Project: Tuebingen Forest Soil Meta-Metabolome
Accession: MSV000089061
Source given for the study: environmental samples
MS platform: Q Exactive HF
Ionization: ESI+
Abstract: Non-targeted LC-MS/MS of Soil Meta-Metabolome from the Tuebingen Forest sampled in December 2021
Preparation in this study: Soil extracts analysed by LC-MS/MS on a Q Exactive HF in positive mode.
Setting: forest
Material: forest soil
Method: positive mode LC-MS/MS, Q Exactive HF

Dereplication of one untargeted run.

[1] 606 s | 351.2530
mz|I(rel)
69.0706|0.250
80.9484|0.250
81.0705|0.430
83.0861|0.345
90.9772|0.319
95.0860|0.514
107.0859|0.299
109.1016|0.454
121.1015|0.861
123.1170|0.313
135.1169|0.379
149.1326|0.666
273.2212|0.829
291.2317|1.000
C21H35O4+; most likely C21H34O4 as [M+H]+. No structure assigned. Class: Prenol lipids.
Assigned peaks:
- m/z 69.0706 C5H9+
- m/z 81.0705 C6H9+
- m/z 83.0861 C6H11+
- m/z 95.0860 C7H11+
- m/z 107.0859 C8H11+
- m/z 109.1016 C8H13+
- m/z 123.1170 C9H15+
- m/z 135.1169 C10H15+
- m/z 149.1326 C11H17+
- m/z 273.2212 C19H29O+
- m/z 291.2317 C19H31O2+

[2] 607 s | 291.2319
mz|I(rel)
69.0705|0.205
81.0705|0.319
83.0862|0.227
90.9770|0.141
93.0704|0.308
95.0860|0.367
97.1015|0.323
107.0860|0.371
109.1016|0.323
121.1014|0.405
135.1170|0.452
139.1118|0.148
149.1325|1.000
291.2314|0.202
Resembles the [M+H-H2O]+ spectrum of FA 18:3;O (m/z 277.2162); the precursor differs by +CH2. Ion formula C19H31O2+. Likely change: one more CH2 (methylated form or homolog). Treat the relationship as a lead only. May be an in-source fragment of 1.
Assigned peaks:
- m/z 69.0705 C5H9+
- m/z 81.0705 C6H9+
- m/z 83.0862 C6H11+
- m/z 93.0704 C7H9+
- m/z 95.0860 C7H11+
- m/z 97.1015 C7H13+
- m/z 107.0860 C8H11+
- m/z 109.1016 C8H13+
- m/z 135.1170 C10H15+
- m/z 149.1325 C11H17+
- m/z 291.2314 C19H31O2+ (precursor)

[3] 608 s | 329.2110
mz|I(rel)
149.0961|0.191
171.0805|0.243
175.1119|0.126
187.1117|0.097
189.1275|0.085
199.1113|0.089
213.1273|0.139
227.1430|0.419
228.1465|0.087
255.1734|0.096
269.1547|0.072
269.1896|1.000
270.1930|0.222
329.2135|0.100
Composition C21H29O3+; not identified further.
Assigned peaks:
- m/z 149.0961 C10H13O+
- m/z 171.0805 C12H11O+
- m/z 175.1119 C12H15O+
- m/z 187.1117 C13H15O+
- m/z 189.1275 C13H17O+
- m/z 199.1113 C14H15O+
- m/z 213.1273 C15H17O+
- m/z 227.1430 C16H19O+
- m/z 269.1547 C18H21O2+
- m/z 269.1896 C19H25O+
- m/z 329.2135 C21H29O3+ (precursor)

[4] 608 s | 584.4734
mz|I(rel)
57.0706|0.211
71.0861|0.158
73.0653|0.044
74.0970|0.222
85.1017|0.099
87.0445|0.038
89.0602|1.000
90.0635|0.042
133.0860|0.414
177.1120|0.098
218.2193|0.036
Composition C30H66NO9+; not identified further. Class: Organooxygen compounds.
Assigned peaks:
- m/z 57.0706 C4H9+
- m/z 71.0861 C5H11+
- m/z 73.0653 C4H9O+
- m/z 85.1017 C6H13+
- m/z 89.0602 C4H9O2+
- m/z 177.1120 C8H17O4+

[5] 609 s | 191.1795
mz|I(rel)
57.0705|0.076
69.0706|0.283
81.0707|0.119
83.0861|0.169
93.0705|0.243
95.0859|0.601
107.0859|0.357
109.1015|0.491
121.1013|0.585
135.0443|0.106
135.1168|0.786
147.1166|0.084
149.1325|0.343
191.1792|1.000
Composition C14H23+; not identified further.
Assigned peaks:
- m/z 57.0705 C4H9+
- m/z 69.0706 C5H9+
- m/z 81.0707 C6H9+
- m/z 83.0861 C6H11+
- m/z 93.0705 C7H9+
- m/z 95.0859 C7H11+
- m/z 107.0859 C8H11+
- m/z 109.1015 C8H13+
- m/z 135.1168 C10H15+
- m/z 147.1166 C11H15+
- m/z 149.1325 C11H17+
- m/z 191.1792 C14H23+ (precursor)

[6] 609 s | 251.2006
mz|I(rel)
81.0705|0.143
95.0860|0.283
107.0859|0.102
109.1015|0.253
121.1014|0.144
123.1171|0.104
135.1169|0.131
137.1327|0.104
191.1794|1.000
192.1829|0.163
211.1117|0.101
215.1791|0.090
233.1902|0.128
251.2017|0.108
C16H27O2+; most likely C16H26O2 as [M+H]+. No structure assigned.
Ranked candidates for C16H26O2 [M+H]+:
- Sclareolide, CC1(C)CCCC2(C)C1CCC1(C)OC(=O)CC12, p=0.38
- CC1CCC2C(C)(C)CCCC23CC(=O)OC13C, p=0.04
- CC1CC2C(C)(C)CCCC2(C)C2CC(=O)OC12, p=0.04
- CC1CCCC2(C)C1CCC(C)C21CCC(=O)O1, p=0.03
- something else, p=0.51
Assigned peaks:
- m/z 81.0705 C6H9+
- m/z 95.0860 C7H11+
- m/z 107.0859 C8H11+
- m/z 109.1015 C8H13+
- m/z 123.1171 C9H15+
- m/z 135.1169 C10H15+
- m/z 137.1327 C10H17+
- m/z 191.1794 C14H23+
- m/z 215.1791 C16H23+
- m/z 233.1902 C16H25O+
- m/z 251.2017 C16H27O2+ (precursor)

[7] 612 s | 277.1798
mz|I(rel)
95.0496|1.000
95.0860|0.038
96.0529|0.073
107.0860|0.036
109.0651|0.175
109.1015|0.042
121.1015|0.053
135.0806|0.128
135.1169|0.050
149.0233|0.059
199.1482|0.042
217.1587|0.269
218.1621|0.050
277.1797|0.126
Composition C17H25O3+; not identified further. Class: Prenol lipids.
Assigned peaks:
- m/z 95.0496 C6H7O+
- m/z 109.0651 C7H9O+
- m/z 109.1015 C8H13+
- m/z 135.0806 C9H11O+
- m/z 135.1169 C10H15+
- m/z 149.0233 C8H5O3+
- m/z 199.1482 C15H19+
- m/z 217.1587 C15H21O+
- m/z 277.1797 C17H25O3+ (precursor)

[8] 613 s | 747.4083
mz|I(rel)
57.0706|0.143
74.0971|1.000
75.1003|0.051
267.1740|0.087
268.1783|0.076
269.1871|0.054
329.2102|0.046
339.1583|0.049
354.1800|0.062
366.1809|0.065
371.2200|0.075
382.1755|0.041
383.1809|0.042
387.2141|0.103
No confident match or formula.

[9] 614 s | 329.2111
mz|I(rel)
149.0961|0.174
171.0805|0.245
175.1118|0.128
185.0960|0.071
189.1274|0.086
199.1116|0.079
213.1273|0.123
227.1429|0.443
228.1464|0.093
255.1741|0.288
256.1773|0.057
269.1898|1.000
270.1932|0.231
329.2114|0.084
Composition C21H29O3+; not identified further.
Assigned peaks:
- m/z 149.0961 C10H13O+
- m/z 171.0805 C12H11O+
- m/z 175.1118 C12H15O+
- m/z 185.0960 C13H13O+
- m/z 189.1274 C13H17O+
- m/z 199.1116 C14H15O+
- m/z 213.1273 C15H17O+
- m/z 227.1429 C16H19O+
- m/z 255.1741 C18H23O+
- m/z 269.1898 C19H25O+
- m/z 329.2114 C21H29O3+ (precursor)

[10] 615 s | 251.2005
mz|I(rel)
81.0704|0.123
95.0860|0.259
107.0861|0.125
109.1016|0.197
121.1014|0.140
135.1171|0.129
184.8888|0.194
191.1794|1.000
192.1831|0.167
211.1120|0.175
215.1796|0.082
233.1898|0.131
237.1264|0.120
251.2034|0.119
C16H27O2+; most likely C16H26O2 as [M+H]+. No structure assigned.
Ranked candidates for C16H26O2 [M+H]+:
- Sclareolide, CC1(C)CCCC2(C)C1CCC1(C)OC(=O)CC12, p=0.37
- CC1CCC2C(C)(C)CCCC23CC(=O)OC13C, p=0.04
- CC1CC2C(C)(C)CCCC2(C)C2CC(=O)OC12, p=0.04
- CC1CCCC2(C)C1CCC(C)C21CCC(=O)O1, p=0.03
- something else, p=0.52
Assigned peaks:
- m/z 81.0704 C6H9+
- m/z 95.0860 C7H11+
- m/z 107.0861 C8H11+
- m/z 109.1016 C8H13+
- m/z 135.1171 C10H15+
- m/z 191.1794 C14H23+
- m/z 215.1796 C16H23+
- m/z 233.1898 C16H25O+
- m/z 251.2034 C16H27O2+ (precursor)

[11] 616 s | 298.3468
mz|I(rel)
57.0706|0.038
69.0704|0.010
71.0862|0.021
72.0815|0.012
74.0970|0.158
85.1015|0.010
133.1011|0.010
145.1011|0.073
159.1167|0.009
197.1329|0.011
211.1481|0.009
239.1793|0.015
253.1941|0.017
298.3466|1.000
Composition C20H44N+; not identified further.
Assigned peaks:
- m/z 57.0706 C4H9+
- m/z 69.0704 C5H9+
- m/z 71.0862 C5H11+
- m/z 72.0815 C4H10N+
- m/z 74.0970 C4H12N+
- m/z 85.1015 C6H13+
- m/z 298.3466 C20H44N+ (precursor)

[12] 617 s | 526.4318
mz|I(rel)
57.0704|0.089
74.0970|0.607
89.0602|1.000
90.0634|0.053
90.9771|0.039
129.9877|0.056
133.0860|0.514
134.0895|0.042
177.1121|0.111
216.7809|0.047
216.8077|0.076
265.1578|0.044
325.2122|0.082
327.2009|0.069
Composition C27H60NO8+; not identified further.
Assigned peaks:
- m/z 57.0704 C4H9+

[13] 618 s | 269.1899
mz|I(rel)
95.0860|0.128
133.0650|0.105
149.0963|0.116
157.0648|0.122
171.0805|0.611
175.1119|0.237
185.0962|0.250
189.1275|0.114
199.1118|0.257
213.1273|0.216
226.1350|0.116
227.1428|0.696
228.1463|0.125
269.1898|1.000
Composition C19H25O+; not identified further. Class: Prenol lipids. Co-elutes with 9, which gives this ion as a fragment: possibly formed in the source.
Assigned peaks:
- m/z 95.0860 C7H11+
- m/z 133.0650 C9H9O+
- m/z 149.0963 C10H13O+
- m/z 157.0648 C11H9O+
- m/z 171.0805 C12H11O+
- m/z 175.1119 C12H15O+
- m/z 185.0962 C13H13O+
- m/z 189.1275 C13H17O+
- m/z 199.1118 C14H15O+
- m/z 213.1273 C15H17O+
- m/z 226.1350 C16H18O+•
- m/z 227.1428 C16H19O+
- m/z 269.1898 C19H25O+ (precursor)

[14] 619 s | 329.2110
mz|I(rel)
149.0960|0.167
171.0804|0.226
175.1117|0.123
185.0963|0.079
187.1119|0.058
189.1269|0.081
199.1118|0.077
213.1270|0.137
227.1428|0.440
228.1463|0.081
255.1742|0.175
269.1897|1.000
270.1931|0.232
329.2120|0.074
Composition C21H29O3+; not identified further.
Assigned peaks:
- m/z 149.0960 C10H13O+
- m/z 171.0804 C12H11O+
- m/z 175.1117 C12H15O+
- m/z 185.0963 C13H13O+
- m/z 187.1119 C13H15O+
- m/z 189.1269 C13H17O+
- m/z 199.1118 C14H15O+
- m/z 213.1270 C15H17O+
- m/z 227.1428 C16H19O+
- m/z 255.1742 C18H23O+
- m/z 269.1897 C19H25O+
- m/z 329.2120 C21H29O3+ (precursor)

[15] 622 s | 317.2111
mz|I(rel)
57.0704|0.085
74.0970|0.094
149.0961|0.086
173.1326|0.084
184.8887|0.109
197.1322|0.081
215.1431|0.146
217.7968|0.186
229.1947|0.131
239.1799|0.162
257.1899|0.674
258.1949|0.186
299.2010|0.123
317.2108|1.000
Composition C20H29O3+; not identified further.
Assigned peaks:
- m/z 57.0704 C4H9+
- m/z 149.0961 C10H13O+
- m/z 173.1326 C13H17+
- m/z 197.1322 C15H17+
- m/z 215.1431 C15H19O+
- m/z 229.1947 C17H25+
- m/z 239.1799 C18H23+
- m/z 257.1899 C18H25O+
- m/z 299.2010 C20H27O2+
- m/z 317.2108 C20H29O3+ (precursor)

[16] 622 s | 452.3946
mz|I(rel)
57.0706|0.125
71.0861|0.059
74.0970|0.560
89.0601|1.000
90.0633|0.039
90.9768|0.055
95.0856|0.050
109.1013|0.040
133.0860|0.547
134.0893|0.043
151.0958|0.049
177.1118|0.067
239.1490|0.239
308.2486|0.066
Composition C24H54NO6+; not identified further. Class: Organooxygen compounds.
Assigned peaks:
- m/z 57.0706 C4H9+
- m/z 71.0861 C5H11+
- m/z 95.0856 C7H11+
- m/z 239.1490 C10H23O6+

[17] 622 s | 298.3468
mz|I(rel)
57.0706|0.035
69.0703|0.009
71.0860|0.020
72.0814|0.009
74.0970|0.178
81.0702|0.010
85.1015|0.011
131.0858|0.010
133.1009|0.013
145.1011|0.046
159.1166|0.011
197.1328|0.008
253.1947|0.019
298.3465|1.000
Composition C20H44N+; not identified further. Class: Organonitrogen compounds.
Assigned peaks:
- m/z 57.0706 C4H9+
- m/z 69.0703 C5H9+
- m/z 71.0860 C5H11+
- m/z 72.0814 C4H10N+
- m/z 74.0970 C4H12N+
- m/z 85.1015 C6H13+
- m/z 298.3465 C20H44N+ (precursor)

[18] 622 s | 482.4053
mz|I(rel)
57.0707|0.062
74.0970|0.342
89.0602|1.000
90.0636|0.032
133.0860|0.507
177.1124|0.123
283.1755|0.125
Composition C25H56NO7+; not identified further. Class: Organooxygen compounds.
Assigned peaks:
- m/z 57.0707 C4H9+
- m/z 283.1755 C12H27O7+

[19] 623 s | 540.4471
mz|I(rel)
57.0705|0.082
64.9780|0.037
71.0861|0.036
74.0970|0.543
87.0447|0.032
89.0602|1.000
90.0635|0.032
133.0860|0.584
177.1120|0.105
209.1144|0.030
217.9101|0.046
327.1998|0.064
Composition C28H62NO8+; not identified further.
Assigned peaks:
- m/z 57.0705 C4H9+

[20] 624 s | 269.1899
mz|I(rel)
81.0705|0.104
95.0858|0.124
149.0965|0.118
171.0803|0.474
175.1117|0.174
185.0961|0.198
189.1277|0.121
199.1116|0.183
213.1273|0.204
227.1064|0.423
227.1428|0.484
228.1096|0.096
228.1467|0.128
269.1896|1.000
Composition C19H25O+; not identified further.
Assigned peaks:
- m/z 81.0705 C6H9+
- m/z 95.0858 C7H11+
- m/z 149.0965 C10H13O+
- m/z 171.0803 C12H11O+
- m/z 175.1117 C12H15O+
- m/z 185.0961 C13H13O+
- m/z 189.1277 C13H17O+
- m/z 199.1116 C14H15O+
- m/z 213.1273 C15H17O+
- m/z 227.1428 C16H19O+
- m/z 269.1896 C19H25O+ (precursor)

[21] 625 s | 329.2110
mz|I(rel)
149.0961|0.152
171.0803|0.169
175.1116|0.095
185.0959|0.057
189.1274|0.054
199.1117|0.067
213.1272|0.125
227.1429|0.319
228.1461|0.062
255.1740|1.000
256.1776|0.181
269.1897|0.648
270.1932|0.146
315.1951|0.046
Composition C21H29O3+; not identified further.
Assigned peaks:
- m/z 149.0961 C10H13O+
- m/z 171.0803 C12H11O+
- m/z 175.1116 C12H15O+
- m/z 185.0959 C13H13O+
- m/z 189.1274 C13H17O+
- m/z 199.1117 C14H15O+
- m/z 213.1272 C15H17O+
- m/z 227.1429 C16H19O+
- m/z 255.1740 C18H23O+
- m/z 269.1897 C19H25O+

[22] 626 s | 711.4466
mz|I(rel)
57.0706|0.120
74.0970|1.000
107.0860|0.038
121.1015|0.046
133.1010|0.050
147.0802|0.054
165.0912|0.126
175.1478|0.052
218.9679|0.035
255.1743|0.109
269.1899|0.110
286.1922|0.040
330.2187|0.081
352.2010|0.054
Not annotated.

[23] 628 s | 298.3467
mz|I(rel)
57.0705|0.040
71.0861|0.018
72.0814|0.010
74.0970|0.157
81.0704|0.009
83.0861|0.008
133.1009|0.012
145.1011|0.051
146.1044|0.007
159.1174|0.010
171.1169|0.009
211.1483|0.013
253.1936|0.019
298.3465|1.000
Composition C20H44N+; not identified further. Class: Organonitrogen compounds.
Assigned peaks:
- m/z 57.0705 C4H9+
- m/z 71.0861 C5H11+
- m/z 72.0814 C4H10N+
- m/z 74.0970 C4H12N+
- m/z 83.0861 C6H11+
- m/z 298.3465 C20H44N+ (precursor)

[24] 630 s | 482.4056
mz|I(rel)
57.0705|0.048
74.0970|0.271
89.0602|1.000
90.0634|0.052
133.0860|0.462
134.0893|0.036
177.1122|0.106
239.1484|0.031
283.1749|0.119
Composition C25H56NO7+; not identified further. Class: Organooxygen compounds.
Assigned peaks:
- m/z 57.0705 C4H9+
- m/z 283.1749 C12H27O7+

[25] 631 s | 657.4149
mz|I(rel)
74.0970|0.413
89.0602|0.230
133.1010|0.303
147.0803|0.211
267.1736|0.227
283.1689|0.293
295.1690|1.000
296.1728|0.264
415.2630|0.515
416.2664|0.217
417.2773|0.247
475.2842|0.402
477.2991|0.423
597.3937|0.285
C42H57O6+; most likely C42H56O6 as [M+H]+. No structure assigned. Class: Prenol lipids.
Ranked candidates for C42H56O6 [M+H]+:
- Hispidanin B, C=C1CCC2C(C)(C)CCCC2(C(=O)O)C1CC1C(C)=CCCC12C(=O)Oc1ccc3c(c12)C(OC(C)=O)CC1C(C)(C)CCCC31C, p=0.18
- CC(=O)OC1CC2C(C)(C)CCCC2(C)c2ccc3c(c21)C1(CCC=C(C)C1CC1C2(C)CCC4C(C)(C)CCCC41C(=O)O2)C(=O)O3, p=0.05
- something else, p=0.77
Assigned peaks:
- m/z 147.0803 C10H11O+
- m/z 283.1689 C19H23O2+
- m/z 295.1690 C20H23O2+
- m/z 415.2630 C29H35O2+
- m/z 475.2842 C31H39O4+
- m/z 597.3937 C40H53O4+

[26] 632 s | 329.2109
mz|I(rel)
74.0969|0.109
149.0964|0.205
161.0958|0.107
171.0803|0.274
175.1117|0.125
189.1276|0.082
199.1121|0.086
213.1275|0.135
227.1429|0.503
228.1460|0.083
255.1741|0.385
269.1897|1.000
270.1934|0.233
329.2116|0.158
Composition C21H29O3+; not identified further.
Assigned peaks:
- m/z 149.0964 C10H13O+
- m/z 161.0958 C11H13O+
- m/z 171.0803 C12H11O+
- m/z 175.1117 C12H15O+
- m/z 189.1276 C13H17O+
- m/z 199.1121 C14H15O+
- m/z 213.1275 C15H17O+
- m/z 227.1429 C16H19O+
- m/z 255.1741 C18H23O+
- m/z 269.1897 C19H25O+
- m/z 329.2116 C21H29O3+ (precursor)

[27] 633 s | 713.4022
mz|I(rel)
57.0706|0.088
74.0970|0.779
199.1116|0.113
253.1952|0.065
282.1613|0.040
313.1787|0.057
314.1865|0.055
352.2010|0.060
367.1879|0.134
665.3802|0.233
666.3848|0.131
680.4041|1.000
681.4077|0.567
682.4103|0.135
Unknown.

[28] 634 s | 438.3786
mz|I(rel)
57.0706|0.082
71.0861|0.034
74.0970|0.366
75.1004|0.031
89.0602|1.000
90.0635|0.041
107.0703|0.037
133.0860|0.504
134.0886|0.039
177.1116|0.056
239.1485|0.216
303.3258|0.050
Composition C23H52NO6+; not identified further. Class: Organooxygen compounds.
Assigned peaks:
- m/z 57.0706 C4H9+
- m/z 239.1485 C10H23O6+

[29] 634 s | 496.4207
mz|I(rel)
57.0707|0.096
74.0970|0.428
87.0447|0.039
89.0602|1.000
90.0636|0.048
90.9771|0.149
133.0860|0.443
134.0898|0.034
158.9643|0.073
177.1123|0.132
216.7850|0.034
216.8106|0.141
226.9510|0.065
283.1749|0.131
Composition C26H58NO7+; not identified further. Class: Organooxygen compounds.
Assigned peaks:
- m/z 57.0707 C4H9+
- m/z 283.1749 C12H27O7+

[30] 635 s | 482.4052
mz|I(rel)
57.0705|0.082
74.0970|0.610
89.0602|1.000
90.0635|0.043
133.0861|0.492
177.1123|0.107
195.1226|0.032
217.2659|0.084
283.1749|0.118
Composition C25H56NO7+; not identified further.
Assigned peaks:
- m/z 57.0705 C4H9+
- m/z 283.1749 C12H27O7+
